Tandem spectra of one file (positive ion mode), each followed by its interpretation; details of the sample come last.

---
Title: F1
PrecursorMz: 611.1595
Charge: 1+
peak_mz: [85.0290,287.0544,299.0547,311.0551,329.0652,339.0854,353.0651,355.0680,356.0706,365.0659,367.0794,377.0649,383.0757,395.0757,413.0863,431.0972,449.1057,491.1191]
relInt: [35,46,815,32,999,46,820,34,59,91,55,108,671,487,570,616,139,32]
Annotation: Ion formula C27H31O16+; adduct and structure open. Likely class: Flavonoids. Estimated probability 1.00. Retention 3.7 min.
Peak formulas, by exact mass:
431.0972 C21H19O10+
413.0863 C21H17O9+
383.0757 C20H15O8+
353.0651 C19H13O7+
339.0854 C19H15O6+
329.0652 C17H13O7+
299.0547 C16H11O6+
287.0544 C15H11O6+

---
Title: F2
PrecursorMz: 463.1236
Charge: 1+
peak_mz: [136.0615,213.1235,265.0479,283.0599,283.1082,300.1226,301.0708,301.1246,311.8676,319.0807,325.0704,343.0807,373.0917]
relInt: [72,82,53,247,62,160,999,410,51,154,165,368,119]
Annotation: Ion formula C22H23O11+; adduct and structure open. Estimated probability 0.98. Retention 1.9 min.
Peak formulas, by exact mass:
373.0917 C19H17O8+
343.0807 C18H15O7+
325.0704 C18H13O6+
319.0807 C16H15O7+
301.0708 C16H13O6+
283.0599 C16H11O5+

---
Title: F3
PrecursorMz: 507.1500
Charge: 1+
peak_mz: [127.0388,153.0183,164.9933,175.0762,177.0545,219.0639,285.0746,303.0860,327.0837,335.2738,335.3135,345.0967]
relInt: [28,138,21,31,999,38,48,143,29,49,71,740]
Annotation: Likely formula C24H26O12 ([M+H]+, ion C24H27O12+). Likely class: Flavonoids. Estimated probability 0.99. Retention 4.1 min.
Peak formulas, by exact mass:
345.0967 C18H17O7+
303.0860 C16H15O6+
285.0746 C16H13O5+
177.0545 C10H9O3+
153.0183 C7H5O4+

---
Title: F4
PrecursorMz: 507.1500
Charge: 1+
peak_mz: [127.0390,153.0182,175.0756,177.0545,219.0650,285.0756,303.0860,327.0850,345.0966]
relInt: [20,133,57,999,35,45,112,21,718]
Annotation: Ion formula C24H27O12+; adduct and structure open. Likely class: Flavonoids. Estimated probability 1.00. Retention 4.1 min.
Peak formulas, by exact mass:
345.0966 C18H17O7+
303.0860 C16H15O6+
285.0756 C16H13O5+
177.0545 C10H9O3+
175.0756 C11H11O2+
153.0182 C7H5O4+

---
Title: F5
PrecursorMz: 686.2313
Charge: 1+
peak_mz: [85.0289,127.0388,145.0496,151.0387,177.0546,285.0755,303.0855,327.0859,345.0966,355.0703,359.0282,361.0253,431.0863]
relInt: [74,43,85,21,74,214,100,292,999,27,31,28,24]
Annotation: Likely formula C30H36O17 ([M+NH4]+, ion C30H40NO17+). Estimated probability 0.93. Retention 4.5 min.
Peak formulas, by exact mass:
345.0966 C18H17O7+
327.0859 C18H15O6+
303.0855 C16H15O6+
285.0755 C16H13O5+
177.0546 C10H9O3+
145.0496 C6H9O4+
127.0388 C6H7O3+
85.0289 C4H5O2+

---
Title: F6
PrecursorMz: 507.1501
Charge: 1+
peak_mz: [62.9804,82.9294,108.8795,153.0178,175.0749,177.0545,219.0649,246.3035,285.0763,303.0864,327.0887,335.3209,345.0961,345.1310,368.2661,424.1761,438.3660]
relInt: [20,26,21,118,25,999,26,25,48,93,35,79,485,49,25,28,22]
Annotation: Likely formula C24H26O12 ([M+H]+, ion C24H27O12+). Likely class: Flavonoids. Estimated probability 0.98. Retention 4.0 min.
Peak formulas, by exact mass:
345.0961 C18H17O7+
303.0864 C16H15O6+
285.0763 C16H13O5+
177.0545 C10H9O3+
153.0178 C7H5O4+

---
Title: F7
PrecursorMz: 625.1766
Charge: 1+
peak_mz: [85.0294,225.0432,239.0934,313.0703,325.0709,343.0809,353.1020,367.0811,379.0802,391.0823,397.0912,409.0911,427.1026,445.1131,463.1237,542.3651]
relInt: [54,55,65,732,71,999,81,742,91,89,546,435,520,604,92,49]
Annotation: Ion formula C28H33O16+; adduct and structure open. Likely class: Flavonoids. Estimated probability 1.00. Retention 4.1 min.
Peak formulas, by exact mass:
463.1237 C22H23O11+
445.1131 C22H21O10+
427.1026 C22H19O9+
397.0912 C21H17O8+
367.0811 C20H15O7+
353.1020 C20H17O6+
343.0809 C18H15O7+
325.0709 C18H13O6+
313.0703 C17H13O6+
85.0294 C4H5O2+

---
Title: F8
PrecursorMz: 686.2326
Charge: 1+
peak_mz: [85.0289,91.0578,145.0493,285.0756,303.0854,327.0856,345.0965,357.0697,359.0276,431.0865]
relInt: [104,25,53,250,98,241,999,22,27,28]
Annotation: Likely formula C30H36O17 ([M+NH4]+, ion C30H40NO17+). Estimated probability 0.94. Retention 4.5 min.
Peak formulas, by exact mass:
345.0965 C18H17O7+
327.0856 C18H15O6+
303.0854 C16H15O6+
285.0756 C16H13O5+
145.0493 C6H9O4+
85.0289 C4H5O2+

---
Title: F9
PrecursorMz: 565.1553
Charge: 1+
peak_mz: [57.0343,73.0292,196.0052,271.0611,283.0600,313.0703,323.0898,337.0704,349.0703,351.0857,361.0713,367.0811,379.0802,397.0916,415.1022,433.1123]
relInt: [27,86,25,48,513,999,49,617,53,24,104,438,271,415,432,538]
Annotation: Likely formula C26H28O14 ([M+H]+, ion C26H29O14+). Estimated probability 0.97. Retention 4.3 min.
Structure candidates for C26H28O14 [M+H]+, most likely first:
O=c1cc(-c2ccc(O)cc2)oc2c(C3OC(CO)C(O)C(O)C3OC3OCC(O)C(O)C3O)c(O)cc(O)c12 (34%)
Isovitexin 2''-O-arabinoside, O=c1cc(-c2ccc(O)cc2)oc2cc(O)c(C3OC(CO)C(O)C(O)C3OC3OCC(O)C(O)C3O)c(O)c12 (13%)
not listed (53%)
Peak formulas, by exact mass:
433.1123 C21H21O10+
415.1022 C21H19O9+
397.0916 C21H17O8+
367.0811 C20H15O7+
337.0704 C19H13O6+
313.0703 C17H13O6+
283.0600 C16H11O5+
271.0611 C15H11O5+
73.0292 C3H5O2+

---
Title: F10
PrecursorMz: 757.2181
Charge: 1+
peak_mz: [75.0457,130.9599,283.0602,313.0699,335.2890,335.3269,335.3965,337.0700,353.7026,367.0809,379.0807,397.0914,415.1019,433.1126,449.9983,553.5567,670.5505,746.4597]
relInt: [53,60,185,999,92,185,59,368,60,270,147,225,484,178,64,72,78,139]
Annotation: Ion formula C33H41O20+; adduct and structure open. Estimated probability 1.00. Retention 3.9 min.
Peak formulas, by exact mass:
433.1126 C21H21O10+
415.1019 C21H19O9+
397.0914 C21H17O8+
379.0807 C21H15O7+
367.0809 C20H15O7+
337.0700 C19H13O6+
313.0699 C17H13O6+
283.0602 C16H11O5+

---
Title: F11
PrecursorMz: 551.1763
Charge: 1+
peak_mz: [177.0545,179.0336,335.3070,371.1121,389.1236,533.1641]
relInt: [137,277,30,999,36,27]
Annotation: Ion formula C26H31O13+; adduct and structure open. Estimated probability 0.96. Retention 4.4 min.
Peak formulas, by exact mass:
371.1121 C20H19O7+
179.0336 C9H7O4+
177.0545 C10H9O3+

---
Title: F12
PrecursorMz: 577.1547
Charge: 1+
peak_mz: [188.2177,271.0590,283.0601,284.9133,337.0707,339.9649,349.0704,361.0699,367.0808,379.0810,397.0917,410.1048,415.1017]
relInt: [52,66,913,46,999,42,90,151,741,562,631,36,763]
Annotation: Ion formula C27H29O14+; adduct and structure open. Likely class: Flavonoids. Estimated probability 1.00. Retention 4.0 min.
Peak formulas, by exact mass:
415.1017 C21H19O9+
397.0917 C21H17O8+
379.0810 C21H15O7+
367.0808 C20H15O7+
349.0704 C20H13O6+
337.0707 C19H13O6+
283.0601 C16H11O5+
271.0590 C15H11O5+

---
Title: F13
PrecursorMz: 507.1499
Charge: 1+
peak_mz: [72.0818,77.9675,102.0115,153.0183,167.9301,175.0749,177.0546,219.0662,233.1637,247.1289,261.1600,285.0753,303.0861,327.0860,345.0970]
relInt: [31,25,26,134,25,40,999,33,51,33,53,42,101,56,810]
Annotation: Likely formula C24H26O12 ([M+H]+, ion C24H27O12+). Estimated probability 0.99. Retention 4.1 min.
Peak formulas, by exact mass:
345.0970 C18H17O7+
327.0860 C18H15O6+
303.0861 C16H15O6+
285.0753 C16H13O5+
177.0546 C10H9O3+
175.0749 C11H11O2+
153.0183 C7H5O4+

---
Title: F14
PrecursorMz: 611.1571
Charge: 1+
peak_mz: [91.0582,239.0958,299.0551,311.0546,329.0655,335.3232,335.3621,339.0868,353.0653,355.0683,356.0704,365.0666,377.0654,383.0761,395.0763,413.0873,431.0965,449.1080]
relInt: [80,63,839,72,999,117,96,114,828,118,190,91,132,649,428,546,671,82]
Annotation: Ion formula C27H31O16+; adduct and structure open. Likely class: Flavonoids. Estimated probability 1.00. Retention 3.7 min.
Peak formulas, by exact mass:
449.1080 C21H21O11+
431.0965 C21H19O10+
413.0873 C21H17O9+
383.0761 C20H15O8+
353.0653 C19H13O7+
339.0868 C19H15O6+
329.0655 C17H13O7+
311.0546 C17H11O6+
299.0551 C16H11O6+

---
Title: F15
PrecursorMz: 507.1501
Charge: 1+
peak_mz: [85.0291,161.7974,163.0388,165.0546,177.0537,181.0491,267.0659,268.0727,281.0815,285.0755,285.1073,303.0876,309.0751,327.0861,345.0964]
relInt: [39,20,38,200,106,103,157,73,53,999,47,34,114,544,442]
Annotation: Likely formula C24H26O12 ([M+H]+, ion C24H27O12+). Estimated probability 0.75. Retention 4.4 min.
Structure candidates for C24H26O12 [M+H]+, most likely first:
dihydroisocoumarin glucoside, CC(=O)c1c(CC2Cc3cc(O)cc(O)c3C(=O)O2)cc(O)cc1OC1OC(CO)C(O)C(O)C1O (8%)
CC(=O)c1c(O)cc(O)cc1CC1Cc2cc(OC3OC(CO)C(O)C(O)C3O)cc(O)c2C(=O)O1 (8%)
not listed (84%)
Peak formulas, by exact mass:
345.0964 C18H17O7+
327.0861 C18H15O6+
309.0751 C18H13O5+
285.0755 C16H13O5+
281.0815 C17H13O4+
267.0659 C16H11O4+
181.0491 C9H9O4+
165.0546 C9H9O3+

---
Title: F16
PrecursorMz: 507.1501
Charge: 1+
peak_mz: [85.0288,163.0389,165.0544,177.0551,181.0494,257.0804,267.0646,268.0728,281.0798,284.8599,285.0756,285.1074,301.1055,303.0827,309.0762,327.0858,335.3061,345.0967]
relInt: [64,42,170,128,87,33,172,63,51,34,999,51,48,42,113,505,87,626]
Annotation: Likely formula C24H26O12 ([M+H]+, ion C24H27O12+). Estimated probability 0.74. Retention 4.4 min.
Structure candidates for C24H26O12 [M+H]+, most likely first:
dihydroisocoumarin glucoside, CC(=O)c1c(CC2Cc3cc(O)cc(O)c3C(=O)O2)cc(O)cc1OC1OC(CO)C(O)C(O)C1O (8%)
CC(=O)c1c(O)cc(O)cc1CC1Cc2cc(OC3OC(CO)C(O)C(O)C3O)cc(O)c2C(=O)O1 (8%)
not listed (84%)
Peak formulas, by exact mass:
345.0967 C18H17O7+
327.0858 C18H15O6+
309.0762 C18H13O5+
285.0756 C16H13O5+
281.0798 C17H13O4+
267.0646 C16H11O4+
181.0494 C9H9O4+
177.0551 C10H9O3+
165.0544 C9H9O3+
163.0389 C9H7O3+
85.0288 C4H5O2+

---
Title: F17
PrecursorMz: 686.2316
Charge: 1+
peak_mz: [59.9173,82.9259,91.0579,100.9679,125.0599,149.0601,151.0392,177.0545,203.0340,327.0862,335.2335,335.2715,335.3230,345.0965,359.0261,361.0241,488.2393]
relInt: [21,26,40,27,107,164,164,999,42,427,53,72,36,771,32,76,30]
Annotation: Likely formula C30H36O17 ([M+NH4]+, ion C30H40NO17+). Estimated probability 0.92. Retention 4.5 min.
Peak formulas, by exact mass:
361.0241 C9H13O15+
345.0965 C18H17O7+
327.0862 C18H15O6+
203.0340 C11H7O4+
177.0545 C10H9O3+
151.0392 C8H7O3+
149.0601 C9H9O2+
125.0599 C7H9O2+

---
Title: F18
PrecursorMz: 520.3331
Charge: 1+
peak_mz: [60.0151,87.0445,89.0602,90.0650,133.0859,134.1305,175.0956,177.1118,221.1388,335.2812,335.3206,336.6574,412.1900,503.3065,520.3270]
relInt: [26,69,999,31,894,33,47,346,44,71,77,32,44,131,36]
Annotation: C22H46O12, seen as [M+NH4]+. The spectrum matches undecaethylene glycol, OCCOCCOCCOCCOCCOCCOCCOCCOCCOCCOCCO (MSI level 2). Isomers are not excluded. Retention 4.1 min.
Peak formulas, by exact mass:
503.3065 C22H47O12+
221.1388 C10H21O5+ (*CCOCCOCCOCCOCCO)
177.1118 C8H17O4+ (*CCOCCOCCOCCO)
133.0859 C6H13O3+ (*CCOCCOCCO)
89.0602 C4H9O2+ (*CCOCCO)
87.0445 C4H7O2+

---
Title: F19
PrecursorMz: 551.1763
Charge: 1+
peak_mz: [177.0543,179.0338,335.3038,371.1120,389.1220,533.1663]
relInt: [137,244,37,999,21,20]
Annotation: Ion formula C26H31O13+; adduct and structure open. Estimated probability 0.96. Retention 4.4 min.
Peak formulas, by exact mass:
371.1120 C20H19O7+
179.0338 C9H7O4+
177.0543 C10H9O3+

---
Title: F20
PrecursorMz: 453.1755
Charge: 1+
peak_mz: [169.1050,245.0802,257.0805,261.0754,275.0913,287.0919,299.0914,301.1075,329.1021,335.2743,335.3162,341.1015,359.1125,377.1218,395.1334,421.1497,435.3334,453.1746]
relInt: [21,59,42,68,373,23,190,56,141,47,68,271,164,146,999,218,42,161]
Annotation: No annotation. Retention 4.1 min.

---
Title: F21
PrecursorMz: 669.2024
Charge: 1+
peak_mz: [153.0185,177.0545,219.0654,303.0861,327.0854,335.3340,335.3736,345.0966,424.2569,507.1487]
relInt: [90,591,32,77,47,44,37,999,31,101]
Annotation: Ion formula C30H37O17+; adduct and structure open. Estimated probability 0.96. Retention 3.6 min.
Peak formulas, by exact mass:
507.1487 C24H27O12+
345.0966 C18H17O7+
327.0854 C18H15O6+
303.0861 C16H15O6+
177.0545 C10H9O3+
153.0185 C7H5O4+

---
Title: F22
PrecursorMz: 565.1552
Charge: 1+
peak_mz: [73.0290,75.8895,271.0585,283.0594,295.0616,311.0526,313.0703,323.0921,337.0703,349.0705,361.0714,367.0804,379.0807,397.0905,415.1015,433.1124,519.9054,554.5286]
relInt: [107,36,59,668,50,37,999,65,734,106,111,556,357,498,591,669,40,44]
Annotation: Likely formula C26H28O14 ([M+H]+, ion C26H29O14+). Estimated probability 0.97. Retention 4.3 min.
Structure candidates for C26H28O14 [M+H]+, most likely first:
O=c1cc(-c2ccc(O)cc2)oc2c(C3OC(CO)C(O)C(O)C3OC3OCC(O)C(O)C3O)c(O)cc(O)c12 (34%)
Isovitexin 2''-O-arabinoside, O=c1cc(-c2ccc(O)cc2)oc2cc(O)c(C3OC(CO)C(O)C(O)C3OC3OCC(O)C(O)C3O)c(O)c12 (13%)
not listed (53%)
Peak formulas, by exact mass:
433.1124 C21H21O10+
415.1015 C21H19O9+
397.0905 C21H17O8+
367.0804 C20H15O7+
337.0703 C19H13O6+
323.0921 C19H15O5+
313.0703 C17H13O6+
295.0616 C17H11O5+
283.0594 C16H11O5+
73.0290 C3H5O2+

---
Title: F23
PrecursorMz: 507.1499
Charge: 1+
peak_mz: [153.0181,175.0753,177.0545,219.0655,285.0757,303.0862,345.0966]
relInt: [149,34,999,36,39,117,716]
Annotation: Ion formula C24H27O12+; adduct and structure open. Likely class: Flavonoids. Estimated probability 1.00. Retention 4.1 min.
Peak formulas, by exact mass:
345.0966 C18H17O7+
303.0862 C16H15O6+
177.0545 C10H9O3+
153.0181 C7H5O4+

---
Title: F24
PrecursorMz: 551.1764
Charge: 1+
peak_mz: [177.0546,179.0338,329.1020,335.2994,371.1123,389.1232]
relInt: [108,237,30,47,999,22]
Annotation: Ion formula C26H31O13+; adduct and structure open. Estimated probability 0.96. Retention 4.3 min.
Peak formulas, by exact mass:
371.1123 C20H19O7+
179.0338 C9H7O4+
177.0546 C10H9O3+

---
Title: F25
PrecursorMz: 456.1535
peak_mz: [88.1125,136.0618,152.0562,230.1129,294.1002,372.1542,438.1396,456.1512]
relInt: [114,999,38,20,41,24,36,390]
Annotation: Unassigned. Retention 2.0 min.

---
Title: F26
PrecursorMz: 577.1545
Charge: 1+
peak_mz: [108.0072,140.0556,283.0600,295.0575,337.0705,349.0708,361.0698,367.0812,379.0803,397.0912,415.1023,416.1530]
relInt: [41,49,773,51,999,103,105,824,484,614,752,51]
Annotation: Ion formula C27H29O14+; adduct and structure open. Likely class: Flavonoids. Estimated probability 1.00. Retention 4.0 min.
Peak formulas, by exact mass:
415.1023 C21H19O9+
397.0912 C21H17O8+
379.0803 C21H15O7+
367.0812 C20H15O7+
349.0708 C20H13O6+
337.0705 C19H13O6+
283.0600 C16H11O5+

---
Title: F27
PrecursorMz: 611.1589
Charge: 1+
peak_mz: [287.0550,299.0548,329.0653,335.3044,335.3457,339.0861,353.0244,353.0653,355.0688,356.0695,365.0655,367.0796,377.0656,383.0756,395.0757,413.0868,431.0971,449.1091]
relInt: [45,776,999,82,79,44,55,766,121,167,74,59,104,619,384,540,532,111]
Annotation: Ion formula C27H31O16+; adduct and structure open. Estimated probability 1.00. Retention 3.8 min.
Peak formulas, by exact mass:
449.1091 C21H21O11+
431.0971 C21H19O10+
413.0868 C21H17O9+
383.0756 C20H15O8+
353.0653 C19H13O7+
339.0861 C19H15O6+
329.0653 C17H13O7+
299.0548 C16H11O6+
287.0550 C15H11O6+

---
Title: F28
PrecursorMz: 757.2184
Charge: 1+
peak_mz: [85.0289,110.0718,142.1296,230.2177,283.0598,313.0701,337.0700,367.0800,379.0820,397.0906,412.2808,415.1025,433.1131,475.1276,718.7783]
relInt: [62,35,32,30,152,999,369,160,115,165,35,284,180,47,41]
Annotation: Ion formula C33H41O20+; adduct and structure open. Likely class: Flavonoids. Estimated probability 1.00. Retention 3.9 min.
Peak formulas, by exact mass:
475.1276 C16H27O16+
433.1131 C21H21O10+
415.1025 C21H19O9+
397.0906 C21H17O8+
379.0820 C21H15O7+
367.0800 C20H15O7+
337.0700 C19H13O6+
313.0701 C17H13O6+
283.0598 C16H11O5+
85.0289 C4H5O2+

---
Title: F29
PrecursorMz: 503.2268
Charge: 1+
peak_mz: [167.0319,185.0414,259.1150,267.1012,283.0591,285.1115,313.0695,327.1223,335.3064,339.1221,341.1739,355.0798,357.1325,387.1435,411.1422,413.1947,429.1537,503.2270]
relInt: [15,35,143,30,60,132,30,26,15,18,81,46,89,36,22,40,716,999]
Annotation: No confident match or formula. Retention 3.8 min.

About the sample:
Organism: Aloe vera
Instrument: Orbitrap Fusion
This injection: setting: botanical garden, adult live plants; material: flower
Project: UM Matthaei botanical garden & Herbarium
